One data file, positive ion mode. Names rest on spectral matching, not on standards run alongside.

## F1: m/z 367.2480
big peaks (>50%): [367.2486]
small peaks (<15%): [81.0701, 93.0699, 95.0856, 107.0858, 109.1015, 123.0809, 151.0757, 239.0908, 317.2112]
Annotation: Ion formula C21H35O5+; adduct and structure open. Confidence 0.99. It comes off at 472 s.
Annotated peaks: 81.0701: C6H9+; 93.0699: C7H9+; 95.0856: C7H11+; 107.0858: C8H11+; 109.1015: C8H13+; 123.0809: C8H11O+; 151.0757: C9H11O2+; 239.0908: C12H15O5+; 317.2112: C20H29O3+ loss of CH6O2; 367.2486: precursor

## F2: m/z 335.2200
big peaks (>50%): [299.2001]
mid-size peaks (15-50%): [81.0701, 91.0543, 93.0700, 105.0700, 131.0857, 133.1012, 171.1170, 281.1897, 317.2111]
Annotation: Ion formula C20H31O4+; adduct and structure open. Confidence 1.00. It comes off at 469 s.
Annotated peaks: 81.0701: C6H9+; 91.0543: C7H7+; 93.0700: C7H9+; 105.0700: C8H9+; 131.0857: C10H11+; 133.1012: C10H13+; 171.1170: C13H15+; 281.1897: C20H25O+ loss of 3 H2O; 299.2001: C20H27O2+ loss of 2 H2O; 317.2111: C20H29O3+ loss of H2O

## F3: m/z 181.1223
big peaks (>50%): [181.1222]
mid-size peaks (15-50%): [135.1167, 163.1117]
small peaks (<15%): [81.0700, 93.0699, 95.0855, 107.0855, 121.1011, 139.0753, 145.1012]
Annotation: [M+H]+, C11H16O2, CC1(C)CCCC2(C)OC(=O)C=C12, Dihydroactinidiolide [level 2]. It comes off at 470 s.
Annotated peaks: 81.0700: C6H9+; 93.0699: C7H9+ loss of C4H8O2; 95.0855: C7H11+ loss of C4H6O2; 107.0855: C8H11+ loss of C3H6O2; 121.1011: C9H13+ loss of C2H4O2; 135.1167: C10H15+ loss of CH2O2; 139.0753: C8H11O2+ loss of C3H6; 145.1012: C11H13+ loss of 2 H2O; 163.1117: C11H15O+ loss of H2O; 181.1222: precursor

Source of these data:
Sample origin: Pseudo-nitzschia delicatissima
Acquired on: Q-Exactive
Study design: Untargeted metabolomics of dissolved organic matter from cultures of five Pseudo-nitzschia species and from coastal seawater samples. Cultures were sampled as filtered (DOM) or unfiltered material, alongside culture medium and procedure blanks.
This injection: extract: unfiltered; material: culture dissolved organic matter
Project: Pseudonitzschia Metabolomes
Tags: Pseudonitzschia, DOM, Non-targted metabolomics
